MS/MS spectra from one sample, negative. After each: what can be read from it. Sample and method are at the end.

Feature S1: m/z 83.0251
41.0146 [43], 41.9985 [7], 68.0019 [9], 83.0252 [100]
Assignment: Ion C3H3N2O-, likely [M-H]- of C3H4N2O; structure open. tR 1.7 min. CE 77.
Chance of each structure for C3H4N2O [M-H]-: N-cyanoacetamide, CC(=O)NC#N 30%; something else 70%
Peak formulas, by exact mass: 41.9985 CNO-; 68.0019 C2N2O-•; 83.0252 C3H3N2O- precursor

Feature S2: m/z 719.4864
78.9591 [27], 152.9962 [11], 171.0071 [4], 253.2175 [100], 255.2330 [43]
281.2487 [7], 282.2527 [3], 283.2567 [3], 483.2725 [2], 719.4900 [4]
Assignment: Level 3: PG 16:0_16:1 | C38H73O10P | [M-H]-. Double-bond positions are not determined. tR 1.7 min. CE 77.
Peak formulas, by exact mass: 78.9591 O3P-; 152.9962 C3H6O5P-; 171.0071 C3H8O6P-; 253.2175 C16H29O2-; 255.2330 C16H31O2-; 281.2487 C18H33O2-; 719.4900 C38H72O10P- precursor

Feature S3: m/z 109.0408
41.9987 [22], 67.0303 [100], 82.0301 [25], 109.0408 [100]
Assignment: Ion C5H5N2O-, likely [M-H]- of C5H6N2O; structure open. tR 1.7 min. CE 77.
Chance of each structure for C5H6N2O [M-H]-: N-(1-cyanoethenyl)acetamide, C=C(C#N)NC(C)=O 9%; 1-(1H-pyrazol-4-yl)ethanone, CC(=O)c1cn[nH]c1 9%; something else 82%
Peak formulas, by exact mass: 41.9987 CNO-; 67.0303 C3H3N2-; 82.0301 C4H4NO-; 109.0408 C5H5N2O- precursor

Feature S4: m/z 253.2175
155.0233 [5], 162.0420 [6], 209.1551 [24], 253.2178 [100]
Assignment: The ion is C16H29O2-. Possibly formed in the source. tR 1.7 min. CE 77.
Peak formulas, by exact mass: 209.1551 C13H21O2-; 253.2178 C16H29O2- precursor

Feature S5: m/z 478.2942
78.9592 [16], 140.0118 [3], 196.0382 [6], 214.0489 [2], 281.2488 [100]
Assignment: Level 3: LPE 18:1 | C23H46NO7P | [M-H]-. Double-bond position and branching are not determined. tR 1.7 min. CE 77.
Peak formulas, by exact mass: 78.9592 O3P-; 196.0382 C5H11NO5P-; 281.2488 C18H33O2-

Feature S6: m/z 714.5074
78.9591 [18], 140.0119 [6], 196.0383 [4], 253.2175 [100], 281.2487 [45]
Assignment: PE 16:1_18:1, C39H74NO8P, [M-H]-; phosphatidylethanolamine by its class-specific fragments. Double-bond positions are not determined. tR 1.7 min. CE 77.
Peak formulas, by exact mass: 78.9591 O3P-; 140.0119 C2H7NO4P-; 253.2175 C16H29O2-; 281.2487 C18H33O2-

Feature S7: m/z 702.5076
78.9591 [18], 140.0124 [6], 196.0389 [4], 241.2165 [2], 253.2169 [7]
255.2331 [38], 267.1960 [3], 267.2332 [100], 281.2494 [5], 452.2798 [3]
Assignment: Lipid: PE 16:0_17:1 (C38H74NO8P, [M-H]-). tR 1.7 min. CE 77.
Peak formulas, by exact mass: 78.9591 O3P-; 140.0124 C2H7NO4P-; 253.2169 C16H29O2-; 255.2331 C16H31O2-; 267.2332 C17H31O2-; 281.2494 C18H33O2-

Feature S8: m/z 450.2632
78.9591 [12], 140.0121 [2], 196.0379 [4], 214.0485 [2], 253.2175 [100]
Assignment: lysophosphatidylethanolamine; LPE 16:1; C21H42NO7P; [M-H]-. tR 1.7 min. CE 77.
Peak formulas, by exact mass: 78.9591 O3P-; 196.0379 C5H11NO5P-; 253.2175 C16H29O2-

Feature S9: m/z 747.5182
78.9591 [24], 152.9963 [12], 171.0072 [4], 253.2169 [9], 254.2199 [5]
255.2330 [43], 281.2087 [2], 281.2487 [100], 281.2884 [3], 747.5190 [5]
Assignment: Lipid: PG 16:0_18:1 (C40H77O10P, [M-H]-). Chain lengths come from the fragments; sn-positions and double-bond positions are open. tR 1.7 min. CE 77.
Peak formulas, by exact mass: 78.9591 O3P-; 152.9963 C3H6O5P-; 253.2169 C16H29O2-; 255.2330 C16H31O2-; 281.2487 C18H33O2-; 747.5190 C40H76O10P- precursor

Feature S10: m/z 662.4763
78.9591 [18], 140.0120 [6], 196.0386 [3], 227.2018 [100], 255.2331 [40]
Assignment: Lipid: PE 14:0_16:0 (C35H70NO8P, [M-H]-). The spectrum gives chain length, not branching or attachment site. tR 1.7 min. CE 77.
Peak formulas, by exact mass: 78.9591 O3P-; 140.0120 C2H7NO4P-; 227.2018 C14H27O2-; 255.2331 C16H31O2-

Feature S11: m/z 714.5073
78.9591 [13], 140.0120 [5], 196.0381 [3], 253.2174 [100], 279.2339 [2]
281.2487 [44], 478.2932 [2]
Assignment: Fragments are those of a phosphatidylethanolamine. Mass fits PE 16:1_18:1, C39H74NO8P, as [M-H]-. Chain lengths come from the fragments; sn-positions and double-bond positions are open. tR 1.7 min. CE 77.
Peak formulas, by exact mass: 78.9591 O3P-; 140.0120 C2H7NO4P-; 253.2174 C16H29O2-; 281.2487 C18H33O2-

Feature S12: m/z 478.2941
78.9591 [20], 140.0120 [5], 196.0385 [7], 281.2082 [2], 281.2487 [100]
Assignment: LPE 18:1, C23H46NO7P, [M-H]-; lysophosphatidylethanolamine by its class-specific fragments. tR 1.7 min. CE 77.
Peak formulas, by exact mass: 78.9591 O3P-; 140.0120 C2H7NO4P-; 196.0385 C5H11NO5P-; 281.2487 C18H33O2-

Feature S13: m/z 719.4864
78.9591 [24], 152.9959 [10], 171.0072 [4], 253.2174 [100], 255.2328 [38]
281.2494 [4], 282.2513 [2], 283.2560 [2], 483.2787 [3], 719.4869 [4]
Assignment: phosphatidylglycerol (or its isomer BMP); PG 16:0_16:1; C38H73O10P; [M-H]-. Chain lengths come from the fragments; sn-positions and double-bond positions are open. tR 1.7 min. CE 77.
Peak formulas, by exact mass: 78.9591 O3P-; 152.9959 C3H6O5P-; 253.2174 C16H29O2-; 255.2328 C16H31O2-; 281.2494 C18H33O2-; 719.4869 C38H72O10P- precursor

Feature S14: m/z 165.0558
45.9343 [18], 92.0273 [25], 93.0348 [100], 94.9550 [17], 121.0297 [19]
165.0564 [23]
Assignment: The ion is C9H9O3-. tR 1.7 min. CE 77.
Peak formulas, by exact mass: 92.0273 C6H4O-•; 93.0348 C6H5O-; 121.0297 C7H5O2-; 165.0564 C9H9O3- precursor

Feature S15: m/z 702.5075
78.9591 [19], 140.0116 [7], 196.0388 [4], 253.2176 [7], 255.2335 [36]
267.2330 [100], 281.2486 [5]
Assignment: [M-H]- of PE 16:0_17:1, C38H74NO8P (rule-based lipid annotation). Chain lengths come from the fragments; sn-positions and double-bond positions are open. tR 1.7 min. CE 77.
Peak formulas, by exact mass: 78.9591 O3P-; 140.0116 C2H7NO4P-; 196.0388 C5H11NO5P-; 253.2176 C16H29O2-; 255.2335 C16H31O2-; 267.2330 C17H31O2-; 281.2486 C18H33O2-

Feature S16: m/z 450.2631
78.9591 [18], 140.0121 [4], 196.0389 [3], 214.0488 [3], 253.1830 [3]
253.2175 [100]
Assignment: [M-H]- of LPE 16:1, C21H42NO7P (rule-based lipid annotation). tR 1.7 min. CE 77.
Peak formulas, by exact mass: 78.9591 O3P-; 253.2175 C16H29O2-

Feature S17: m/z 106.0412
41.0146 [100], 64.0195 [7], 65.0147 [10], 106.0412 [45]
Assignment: Ion C5H4N3-, likely [M-H]- of C5H5N3; structure open. tR 1.7 min. CE 77.
Chance of each structure for C5H5N3 [M-H]-: 5-ethynyl-1H-imidazol-2-amine, C#Cc1cnc(N)[nH]1 11%; CC(CC#N)=NC#N (in silico) 4%; something else 85%
Peak formulas, by exact mass: 64.0195 C4H2N-; 65.0147 C3HN2-; 106.0412 C5H4N3- precursor

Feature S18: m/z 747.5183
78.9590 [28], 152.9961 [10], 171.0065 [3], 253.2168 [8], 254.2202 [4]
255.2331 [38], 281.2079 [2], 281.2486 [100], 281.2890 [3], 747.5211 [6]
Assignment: PG 16:0_18:1, C40H77O10P, [M-H]-; phosphatidylglycerol (or its isomer BMP) by its class-specific fragments. tR 1.8 min. CE 77.
Peak formulas, by exact mass: 78.9590 O3P-; 152.9961 C3H6O5P-; 253.2168 C16H29O2-; 255.2331 C16H31O2-; 281.2486 C18H33O2-; 747.5211 C40H76O10P- precursor

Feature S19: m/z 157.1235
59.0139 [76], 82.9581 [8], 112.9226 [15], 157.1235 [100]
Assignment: Ion C9H17O2-, likely [M-H]- of C9H18O2; structure open. tR 1.8 min. CE 77.
Chance of each structure for C9H18O2 [M-H]-: Heptyl acetate, CCCCCCCOC(C)=O 14%; 3,5,5-trimethyl-hexanoic acid, CC(CC(=O)O)CC(C)(C)C 7%; something else 79%
Peak formulas, by exact mass: 59.0139 C2H3O2-; 157.1235 C9H17O2- precursor

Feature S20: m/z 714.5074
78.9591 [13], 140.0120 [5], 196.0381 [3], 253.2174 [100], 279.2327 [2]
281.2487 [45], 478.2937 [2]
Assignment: phosphatidylethanolamine; PE 16:1_18:1; C39H74NO8P; [M-H]-. Double-bond positions are not determined. tR 1.8 min. CE 77.
Peak formulas, by exact mass: 78.9591 O3P-; 140.0120 C2H7NO4P-; 253.2174 C16H29O2-; 281.2487 C18H33O2-

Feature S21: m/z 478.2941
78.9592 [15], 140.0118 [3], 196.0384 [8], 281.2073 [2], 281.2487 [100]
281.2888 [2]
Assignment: Lipid: LPE 18:1 (C23H46NO7P, [M-H]-). Double-bond position and branching are not determined. tR 1.8 min. CE 77.
Peak formulas, by exact mass: 78.9592 O3P-; 196.0384 C5H11NO5P-; 281.2487 C18H33O2-

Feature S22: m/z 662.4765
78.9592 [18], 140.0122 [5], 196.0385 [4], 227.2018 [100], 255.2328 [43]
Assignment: Fragments are those of a phosphatidylethanolamine. Mass fits PE 14:0_16:0, C35H70NO8P, as [M-H]-. Branching and the place of the chain on the backbone are not determined. tR 1.8 min. CE 77.
Peak formulas, by exact mass: 78.9592 O3P-; 140.0122 C2H7NO4P-; 227.2018 C14H27O2-; 255.2328 C16H31O2-

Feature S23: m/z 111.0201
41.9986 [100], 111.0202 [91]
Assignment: The ion is C4H3N2O2-. tR 1.8 min. CE 77.
Peak formulas, by exact mass: 41.9986 CNO-; 111.0202 C4H3N2O2- precursor

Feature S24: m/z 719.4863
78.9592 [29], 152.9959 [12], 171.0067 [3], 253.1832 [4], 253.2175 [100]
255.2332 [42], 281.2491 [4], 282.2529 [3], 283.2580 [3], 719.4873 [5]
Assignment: Level 3: PG 16:0_16:1 | C38H73O10P | [M-H]-. tR 1.8 min. CE 77.
Peak formulas, by exact mass: 78.9592 O3P-; 152.9959 C3H6O5P-; 253.2175 C16H29O2-; 255.2332 C16H31O2-; 281.2491 C18H33O2-; 719.4873 C38H72O10P- precursor

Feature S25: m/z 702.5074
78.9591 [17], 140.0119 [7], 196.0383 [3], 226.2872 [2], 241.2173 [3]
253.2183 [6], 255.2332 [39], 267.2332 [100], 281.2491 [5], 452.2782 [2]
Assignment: Level 3: PE 16:0_17:1 | C38H74NO8P | [M-H]-. tR 1.8 min. CE 77.
Peak formulas, by exact mass: 78.9591 O3P-; 140.0119 C2H7NO4P-; 253.2183 C16H29O2-; 255.2332 C16H31O2-; 267.2332 C17H31O2-; 281.2491 C18H33O2-

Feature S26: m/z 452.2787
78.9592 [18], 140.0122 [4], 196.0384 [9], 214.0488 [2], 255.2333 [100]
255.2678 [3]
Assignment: Level 3: LPE 16:0 | C21H44NO7P | [M-H]-. The spectrum gives chain length, not branching or attachment site. tR 1.8 min. CE 77.
Peak formulas, by exact mass: 78.9592 O3P-; 196.0384 C5H11NO5P-; 255.2333 C16H31O2-

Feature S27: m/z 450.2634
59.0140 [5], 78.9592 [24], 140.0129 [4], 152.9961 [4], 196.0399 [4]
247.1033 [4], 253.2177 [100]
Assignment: [M-H]- of LPE 16:1, C21H42NO7P (rule-based lipid annotation). tR 1.8 min. CE 77.
Peak formulas, by exact mass: 59.0140 C2H3O2-; 78.9592 O3P-; 152.9961 C3H6O5P-; 253.2177 C16H29O2-

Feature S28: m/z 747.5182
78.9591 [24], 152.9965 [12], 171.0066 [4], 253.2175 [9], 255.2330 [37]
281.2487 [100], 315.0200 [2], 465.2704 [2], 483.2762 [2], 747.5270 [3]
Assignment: Fragments are those of a phosphatidylglycerol (or its isomer BMP). Mass fits PG 16:0_18:1, C40H77O10P, as [M-H]-. tR 1.8 min. CE 77.
Peak formulas, by exact mass: 78.9591 O3P-; 152.9965 C3H6O5P-; 171.0066 C3H8O6P-; 253.2175 C16H29O2-; 255.2330 C16H31O2-; 281.2487 C18H33O2-; 747.5270 C40H76O10P- precursor

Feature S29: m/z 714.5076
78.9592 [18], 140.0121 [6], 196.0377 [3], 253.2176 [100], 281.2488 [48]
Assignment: PE 16:1_18:1, C39H74NO8P, [M-H]-; phosphatidylethanolamine by its class-specific fragments. tR 1.8 min. CE 77.
Peak formulas, by exact mass: 78.9592 O3P-; 140.0121 C2H7NO4P-; 253.2176 C16H29O2-; 281.2488 C18H33O2-

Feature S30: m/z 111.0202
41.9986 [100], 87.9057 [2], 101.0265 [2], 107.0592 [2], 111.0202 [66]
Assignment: The ion is C4H3N2O2-. tR 1.8 min. CE 77.
Peak formulas, by exact mass: 41.9986 CNO-; 111.0202 C4H3N2O2- precursor

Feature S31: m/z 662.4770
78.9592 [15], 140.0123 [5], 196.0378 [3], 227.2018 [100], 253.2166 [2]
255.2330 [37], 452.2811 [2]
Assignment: Fragments are those of a phosphatidylethanolamine. Mass fits PE 14:0_16:0, C35H70NO8P, as [M-H]-. tR 1.8 min. CE 77.
Peak formulas, by exact mass: 78.9592 O3P-; 140.0123 C2H7NO4P-; 227.2018 C14H27O2-; 255.2330 C16H31O2-

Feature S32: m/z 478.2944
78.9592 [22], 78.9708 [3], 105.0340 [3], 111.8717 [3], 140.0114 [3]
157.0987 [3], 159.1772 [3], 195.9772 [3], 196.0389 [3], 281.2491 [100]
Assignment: lysophosphatidylethanolamine; LPE 18:1; C23H46NO7P; [M-H]-. tR 1.8 min. CE 77.
Peak formulas, by exact mass: 78.9592 O3P-; 281.2491 C18H33O2-

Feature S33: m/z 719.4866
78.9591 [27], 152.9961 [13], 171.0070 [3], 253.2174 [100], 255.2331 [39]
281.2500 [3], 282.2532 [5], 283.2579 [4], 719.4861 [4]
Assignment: Level 3: PG 16:0_16:1 | C38H73O10P | [M-H]-. tR 1.9 min. CE 77.
Peak formulas, by exact mass: 78.9591 O3P-; 152.9961 C3H6O5P-; 253.2174 C16H29O2-; 255.2331 C16H31O2-; 719.4861 C38H72O10P- precursor

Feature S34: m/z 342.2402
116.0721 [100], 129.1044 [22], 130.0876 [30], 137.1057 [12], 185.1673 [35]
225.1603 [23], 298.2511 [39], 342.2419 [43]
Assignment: Ion C17H32N3O4-, likely [M-H]- of C17H33N3O4; structure open. tR 1.9 min. CE 77.
Peak formulas, by exact mass: 116.0721 C5H10NO2-; 129.1044 C6H13N2O-; 130.0876 C6H12NO2-; 225.1603 C12H21N2O2-; 298.2511 C16H32N3O2-; 342.2419 C17H32N3O4- precursor

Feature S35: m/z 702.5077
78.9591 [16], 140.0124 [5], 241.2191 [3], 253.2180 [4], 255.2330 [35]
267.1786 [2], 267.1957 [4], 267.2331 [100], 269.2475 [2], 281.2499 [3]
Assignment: [M-H]- of PE 16:0_17:1, C38H74NO8P (rule-based lipid annotation). Chain lengths come from the fragments; sn-positions and double-bond positions are open. tR 1.9 min. CE 77.
Peak formulas, by exact mass: 78.9591 O3P-; 140.0124 C2H7NO4P-; 253.2180 C16H29O2-; 255.2330 C16H31O2-; 267.2331 C17H31O2-

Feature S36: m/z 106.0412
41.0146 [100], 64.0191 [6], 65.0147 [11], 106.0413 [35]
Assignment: Ion C5H4N3-, likely [M-H]- of C5H5N3; structure open. tR 1.9 min. CE 77.
Chance of each structure for C5H5N3 [M-H]-: 5-ethynyl-1H-imidazol-2-amine, C#Cc1cnc(N)[nH]1 11%; CC(CC#N)=NC#N (in silico) 4%; something else 85%
Peak formulas, by exact mass: 64.0191 C4H2N-; 65.0147 C3HN2-; 106.0413 C5H4N3- precursor

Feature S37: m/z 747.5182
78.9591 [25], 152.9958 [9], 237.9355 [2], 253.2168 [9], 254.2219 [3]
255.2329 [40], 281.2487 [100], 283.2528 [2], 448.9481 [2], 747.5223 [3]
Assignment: Head-group and chain ions give phosphatidylglycerol (or its isomer BMP): PG 16:0_18:1, C40H77O10P, [M-H]-. Chain lengths come from the fragments; sn-positions and double-bond positions are open. tR 1.9 min. CE 77.
Peak formulas, by exact mass: 78.9591 O3P-; 152.9958 C3H6O5P-; 253.2168 C16H29O2-; 255.2329 C16H31O2-; 281.2487 C18H33O2-; 747.5223 C40H76O10P- precursor

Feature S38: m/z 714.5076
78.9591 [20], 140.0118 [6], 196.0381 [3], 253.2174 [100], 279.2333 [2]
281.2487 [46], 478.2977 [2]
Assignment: [M-H]- of PE 16:1_18:1, C39H74NO8P (rule-based lipid annotation). Double-bond positions are not determined. tR 1.9 min. CE 77.
Peak formulas, by exact mass: 78.9591 O3P-; 140.0118 C2H7NO4P-; 253.2174 C16H29O2-; 281.2487 C18H33O2-

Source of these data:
Organism or sample type: Escherichia coli
Acquired on: Thermo Orbitrap Exploris 240
Material: bacterial cell pellet
Time: 2 h
Strain: clinical isolate
Dose: 4x MIC
Project: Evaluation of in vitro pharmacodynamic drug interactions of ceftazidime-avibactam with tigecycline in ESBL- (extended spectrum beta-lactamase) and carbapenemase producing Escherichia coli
